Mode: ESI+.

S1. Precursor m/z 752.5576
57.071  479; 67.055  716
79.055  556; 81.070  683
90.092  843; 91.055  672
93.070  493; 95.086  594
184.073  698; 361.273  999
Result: Best ion formula, uncertain: C43H79NO7P+. Class: Glycerophospholipids. Estimated probability 0.80. tR 315 s.
Peak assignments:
57.071 C4H9+
67.055 C5H7+
79.055 C6H7+
81.070 C6H9+
90.092 C4H12NO+
91.055 C7H7+
93.070 C7H9+
95.086 C7H11+
184.073 C5H15NO4P+
361.273 C23H37O3+

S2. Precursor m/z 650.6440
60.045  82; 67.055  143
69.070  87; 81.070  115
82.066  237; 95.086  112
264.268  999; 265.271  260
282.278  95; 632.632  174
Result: ceramide; Cer 18:1;O2/24:0; C42H83NO3; [M+H]+. tR 322 s.
Peak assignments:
60.045 C2H6NO+
67.055 C5H7+
69.070 C5H9+
81.070 C6H9+
82.066 C5H8N+
95.086 C7H11+
264.268 C18H34N+
282.278 C18H36NO+
632.632 C42H82NO2+ (H2O lost)

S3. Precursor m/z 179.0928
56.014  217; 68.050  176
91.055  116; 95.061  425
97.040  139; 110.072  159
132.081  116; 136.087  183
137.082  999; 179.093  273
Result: Ion formula C8H11N4O+; adduct and structure open. Estimated probability 0.98. tR 317 s.
Peak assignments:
56.014 C2H2NO+
68.050 C4H6N+
95.061 C5H7N2+ (C3H4N2O lost)
97.040 C4H5N2O+ (C4H6N2 lost)
110.072 C5H8N3+ (C3H3NO lost)
136.087 C7H10N3+ (HNCO lost)
137.082 C6H9N4+ (C2H2O lost)
179.093 C8H11N4O+ precursor

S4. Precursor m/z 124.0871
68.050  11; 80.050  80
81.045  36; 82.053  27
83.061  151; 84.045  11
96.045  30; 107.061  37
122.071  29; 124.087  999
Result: Ion formula C6H10N3+; adduct and structure open. Class: Diazines. Estimated probability 1.00. tR 320 s.
Peak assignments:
68.050 C4H6N+ (C2H4N2 lost)
80.050 C5H6N+ (CH4N2 lost)
81.045 C4H5N2+ (C2H5N lost)
83.061 C4H7N2+ (C2H3N lost)
107.061 C6H7N2+ (NH3 lost)
124.087 C6H10N3+ precursor

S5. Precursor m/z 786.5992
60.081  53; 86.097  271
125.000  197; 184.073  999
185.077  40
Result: Level 3: PC 36:2 | C44H84NO8P | [M+H]+. tR 324 s.
Peak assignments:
60.081 C3H10N+
86.097 C5H12N+
125.000 C2H6O4P+
184.073 C5H15NO4P+

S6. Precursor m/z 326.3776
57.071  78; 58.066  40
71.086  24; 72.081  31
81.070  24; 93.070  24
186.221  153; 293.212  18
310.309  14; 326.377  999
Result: [M]+ of C22H48N: Didecyl-dimethylammonium, CCCCCCCCCC[N+](C)(C)CCCCCCCCCC, or an isomer much like it. Class: Organonitrogen compounds. Estimated probability 0.91. tR 326 s.
Candidates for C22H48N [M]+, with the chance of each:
Didecyl-dimethylammonium, CCCCCCCCCC[N+](C)(C)CCCCCCCCCC, p=91%
not listed, p=9%
Peak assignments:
57.071 C4H9+
58.066 C3H8N+
71.086 C5H11+
72.081 C4H10N+
186.221 C12H28N+
326.377 C22H48N+ precursor

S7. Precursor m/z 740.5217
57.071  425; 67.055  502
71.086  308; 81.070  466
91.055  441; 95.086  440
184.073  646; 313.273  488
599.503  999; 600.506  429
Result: Ion formula C41H75NO8P+; adduct and structure open. Class: Glycerophospholipids. Estimated probability 1.00. tR 320 s.
Peak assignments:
57.071 C4H9+
67.055 C5H7+
71.086 C5H11+
81.070 C6H9+
91.055 C7H7+
95.086 C7H11+
184.073 C5H15NO4P+
313.273 C19H37O3+
599.503 C39H67O4+

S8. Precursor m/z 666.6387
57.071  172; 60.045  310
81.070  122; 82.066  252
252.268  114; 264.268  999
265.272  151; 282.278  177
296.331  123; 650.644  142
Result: Likely formula C42H83NO4 ([M+H]+, ion C42H84NO4+). Class: Sphingolipids. Estimated probability 0.96. tR 317 s.
Peak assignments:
57.071 C4H9+
60.045 C2H6NO+
81.070 C6H9+
82.066 C5H8N+
252.268 C17H34N+
264.268 C18H34N+
282.278 C18H36NO+
296.331 C20H42N+

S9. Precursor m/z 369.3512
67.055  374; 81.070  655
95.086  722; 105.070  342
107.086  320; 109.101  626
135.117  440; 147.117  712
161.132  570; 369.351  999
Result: Ion formula C27H45+; adduct and structure open. Class: Steroids and steroid derivatives. Estimated probability 1.00. tR 317 s.
Peak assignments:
67.055 C5H7+
81.070 C6H9+
95.086 C7H11+
105.070 C8H9+
107.086 C8H11+
109.101 C8H13+
135.117 C10H15+
147.117 C11H15+
161.132 C12H17+
369.351 C27H45+ precursor

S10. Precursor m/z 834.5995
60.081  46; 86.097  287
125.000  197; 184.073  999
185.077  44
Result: PC 40:6, C48H84NO8P, [M+H]+; phosphatidylcholine by its class-specific fragments. tR 320 s.
Peak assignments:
60.081 C3H10N+
86.097 C5H12N+
125.000 C2H6O4P+
184.073 C5H15NO4P+

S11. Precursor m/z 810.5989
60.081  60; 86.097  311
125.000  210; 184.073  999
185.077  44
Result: phosphatidylcholine; PC 38:4; C46H84NO8P; [M+H]+. tR 321 s.
Peak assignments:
60.081 C3H10N+
86.097 C5H12N+
125.000 C2H6O4P+
184.073 C5H15NO4P+

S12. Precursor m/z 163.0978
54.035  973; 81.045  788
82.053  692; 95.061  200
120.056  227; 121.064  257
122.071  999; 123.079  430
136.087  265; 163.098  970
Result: Ion formula C8H11N4+; adduct and structure open. Estimated probability 1.00. tR 318 s.
Peak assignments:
54.035 C3H4N+
81.045 C4H5N2+ (C4H6N2 lost)
95.061 C5H7N2+ (C3H4N2 lost)
120.056 C6H6N3+ (C2H5N lost)
121.064 C6H7N3+•
122.071 C6H8N3+ (C2H3N lost)
123.079 C6H9N3+•
136.087 C7H10N3+ (HCN lost)
163.098 C8H11N4+ precursor

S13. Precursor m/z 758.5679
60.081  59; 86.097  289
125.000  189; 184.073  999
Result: Lipid: PC 34:2 (C42H80NO8P, [M+H]+). Only the total of carbons and double bonds is known. tR 323 s.
Peak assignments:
60.081 C3H10N+
86.097 C5H12N+
125.000 C2H6O4P+
184.073 C5H15NO4P+

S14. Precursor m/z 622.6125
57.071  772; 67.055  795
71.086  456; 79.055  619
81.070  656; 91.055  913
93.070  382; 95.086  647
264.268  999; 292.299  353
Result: [M+H]+ of Cer 40:1;O2, C40H79NO3 (rule-based lipid annotation). tR 326 s.
Peak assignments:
57.071 C4H9+
67.055 C5H7+
71.086 C5H11+
79.055 C6H7+
81.070 C6H9+
91.055 C7H7+
93.070 C7H9+
95.086 C7H11+
264.268 C18H34N+

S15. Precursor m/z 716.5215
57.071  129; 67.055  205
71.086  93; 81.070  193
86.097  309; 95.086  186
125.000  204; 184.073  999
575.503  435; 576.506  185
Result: Ion formula C39H75NO8P+; adduct and structure open. Class: Glycerophospholipids. Estimated probability 0.99. tR 316 s.
Peak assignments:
57.071 C4H9+
67.055 C5H7+
71.086 C5H11+
81.070 C6H9+
86.097 C5H12N+
95.086 C7H11+
125.000 C2H6O4P+
184.073 C5H15NO4P+
575.503 C37H67O4+

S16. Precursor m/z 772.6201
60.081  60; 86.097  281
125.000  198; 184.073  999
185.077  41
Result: Level 3: PC O-36:2 | C44H86NO7P | [M+H]+. Sum composition; the individual chains are not resolved. tR 326 s.
Peak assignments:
60.081 C3H10N+
86.097 C5H12N+
125.000 C2H6O4P+
184.073 C5H15NO4P+

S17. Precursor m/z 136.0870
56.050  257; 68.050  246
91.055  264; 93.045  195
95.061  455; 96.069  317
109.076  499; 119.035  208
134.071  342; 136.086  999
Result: Ion formula C7H10N3+; adduct and structure open. Estimated probability 0.97. tR 321 s.
Peak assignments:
56.050 C3H6N+ (C4H4N2 lost)
68.050 C4H6N+ (C3H4N2 lost)
93.045 C5H5N2+ (C2H5N lost)
95.061 C5H7N2+ (C2H3N lost)
109.076 C6H9N2+ (HCN lost)
136.086 C7H10N3+ precursor

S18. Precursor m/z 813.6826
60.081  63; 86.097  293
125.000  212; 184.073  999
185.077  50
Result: SM 42:2;O2, C47H93N2O6P, [M+H]+; sphingomyelin by its class-specific fragments. tR 320 s.
Peak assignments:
60.081 C3H10N+
86.097 C5H12N+
125.000 C2H6O4P+
184.073 C5H15NO4P+

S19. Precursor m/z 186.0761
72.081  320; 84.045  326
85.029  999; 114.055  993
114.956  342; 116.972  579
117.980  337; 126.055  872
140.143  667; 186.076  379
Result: Ion formula C8H12NO4+; adduct and structure open. Estimated probability 0.99. tR 323 s.
Peak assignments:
72.081 C4H10N+
84.045 C4H6NO+
85.029 C4H5O2+
114.055 C5H8NO2+ (C3H4O2 lost)
126.055 C6H8NO2+ (C2H4O2 lost)
186.076 C8H12NO4+ precursor

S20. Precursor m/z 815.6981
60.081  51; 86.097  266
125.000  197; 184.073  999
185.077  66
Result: Lipid: SM 42:1;O2 (C47H95N2O6P, [M+H]+). tR 316 s.
Peak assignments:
60.081 C3H10N+
86.097 C5H12N+
125.000 C2H6O4P+
184.073 C5H15NO4P+

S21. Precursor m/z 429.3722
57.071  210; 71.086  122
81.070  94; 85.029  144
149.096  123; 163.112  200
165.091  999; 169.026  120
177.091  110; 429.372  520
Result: Ion formula C29H49O2+; adduct and structure open. Class: Prenol lipids. Estimated probability 0.98. tR 320 s.
Candidates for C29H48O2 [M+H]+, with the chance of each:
Cc1c(C)c2c(c(C)c1O)CCC(C)(C=CCC(C)CCCC(C)CCCC(C)C)O2, p=26%
not listed, p=74%
Peak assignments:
57.071 C4H9+
71.086 C5H11+
81.070 C6H9+
85.029 C4H5O2+
149.096 C10H13O+
163.112 C11H15O+
165.091 C10H13O2+
177.091 C11H13O2+
429.372 C29H49O2+ precursor

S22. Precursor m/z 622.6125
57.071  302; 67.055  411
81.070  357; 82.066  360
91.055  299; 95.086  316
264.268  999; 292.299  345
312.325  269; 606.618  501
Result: Level 3: Cer 40:1;O2 | C40H79NO3 | [M+H]+. tR 316 s.
Peak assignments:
57.071 C4H9+
67.055 C5H7+
81.070 C6H9+
82.066 C5H8N+
91.055 C7H7+
95.086 C7H11+
264.268 C18H34N+
292.299 C20H38N+
312.325 C20H42NO+

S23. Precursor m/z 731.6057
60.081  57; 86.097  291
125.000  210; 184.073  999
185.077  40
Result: SM 36:1;O2, C41H83N2O6P, [M+H]+; sphingomyelin by its class-specific fragments. tR 318 s.
Peak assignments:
60.081 C3H10N+
86.097 C5H12N+
125.000 C2H6O4P+
184.073 C5H15NO4P+

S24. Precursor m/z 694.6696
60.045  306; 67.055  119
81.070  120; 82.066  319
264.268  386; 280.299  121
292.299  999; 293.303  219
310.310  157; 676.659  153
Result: Likely formula C44H87NO4 ([M+H]+, ion C44H88NO4+). Class: Sphingolipids. Estimated probability 0.93. tR 325 s.
Peak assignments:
60.045 C2H6NO+
67.055 C5H7+
81.070 C6H9+
82.066 C5H8N+
292.299 C20H38N+
310.310 C20H40NO+
676.659 C44H86NO3+ (H2O lost)

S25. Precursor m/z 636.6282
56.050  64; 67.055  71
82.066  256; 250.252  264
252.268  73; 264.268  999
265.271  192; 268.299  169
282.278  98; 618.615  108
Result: Lipid: Cer 18:1;O2/23:0 (C41H81NO3, [M+H]+). tR 323 s.
Peak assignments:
56.050 C3H6N+
67.055 C5H7+
82.066 C5H8N+
250.252 C17H32N+
252.268 C17H34N+
264.268 C18H34N+
268.299 C18H38N+
282.278 C18H36NO+

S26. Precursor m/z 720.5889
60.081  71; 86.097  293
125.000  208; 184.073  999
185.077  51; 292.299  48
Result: [M+H]+ of PC O-32:0, C40H82NO7P (rule-based lipid annotation). Only the total of carbons and double bonds is known. tR 321 s.
Peak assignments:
60.081 C3H10N+
86.097 C5H12N+
125.000 C2H6O4P+
184.073 C5H15NO4P+
292.299 C20H38N+

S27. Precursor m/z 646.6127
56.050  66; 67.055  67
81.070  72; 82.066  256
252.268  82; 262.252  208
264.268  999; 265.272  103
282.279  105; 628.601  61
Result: ceramide; Cer 18:1;O2/24:2; C42H79NO3; [M+H]+. tR 321 s.
Peak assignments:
56.050 C3H6N+
67.055 C5H7+
81.070 C6H9+
82.066 C5H8N+
252.268 C17H34N+
262.252 C18H32N+
264.268 C18H34N+
282.279 C18H36NO+
628.601 C42H78NO2+ (H2O lost)

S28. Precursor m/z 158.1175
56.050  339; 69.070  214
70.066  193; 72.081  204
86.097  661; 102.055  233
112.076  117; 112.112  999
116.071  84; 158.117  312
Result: Likely formula C8H15NO2 ([M+H]+, ion C8H16NO2+). Estimated probability 0.86. tR 326 s.
Candidates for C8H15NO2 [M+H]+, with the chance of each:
2-(ethenylamino)-4-methylpentanoic acid, C=CNC(CC(C)C)C(=O)O, p=13%
2-methyl-4-(2-methylpropyl)-1,3-oxazolidin-5-one, CC(C)CC1NC(C)OC1=O, p=4%
not listed, p=83%
Peak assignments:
56.050 C3H6N+
69.070 C5H9+ (C3H7NO2 lost)
70.066 C4H8N+ (C4H8O2 lost)
72.081 C4H10N+ (C4H6O2 lost)
86.097 C5H12N+ (C3H4O2 lost)
102.055 C4H8NO2+ (C4H8 lost)
112.076 C6H10NO+ (C2H6O lost)
112.112 C7H14N+ (CH2O2 lost)
116.071 C5H10NO2+ (C3H6 lost)
158.117 C8H16NO2+ precursor

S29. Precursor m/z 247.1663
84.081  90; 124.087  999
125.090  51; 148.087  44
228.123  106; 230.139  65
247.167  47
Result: Ion formula C12H19N6+; adduct and structure open. Estimated probability 0.99. tR 317 s.
Peak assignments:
84.081 C5H10N+
124.087 C6H10N3+
148.087 C8H10N3+ (C4H9N3 lost)
247.167 C12H19N6+ precursor

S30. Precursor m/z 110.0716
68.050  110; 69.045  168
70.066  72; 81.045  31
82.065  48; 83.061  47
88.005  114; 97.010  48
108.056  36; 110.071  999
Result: Ion formula C5H8N3+; adduct and structure open. Estimated probability 1.00. tR 318 s.
Peak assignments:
68.050 C4H6N+ (CH2N2 lost)
69.045 C3H5N2+ (C2H3N lost)
70.066 C4H8N+ (CN2 lost)
81.045 C4H5N2+ (CH3N lost)
83.061 C4H7N2+ (HCN lost)
110.071 C5H8N3+ precursor

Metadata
Species: Mus musculus
Acquired on: Q Exactive Plus
Treatment: infected, carnitine
Material: oesophagus
Method: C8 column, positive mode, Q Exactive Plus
Strain: C3H/HeJ
Health: acute Chagas disease
Time: 17 days after infection
Study: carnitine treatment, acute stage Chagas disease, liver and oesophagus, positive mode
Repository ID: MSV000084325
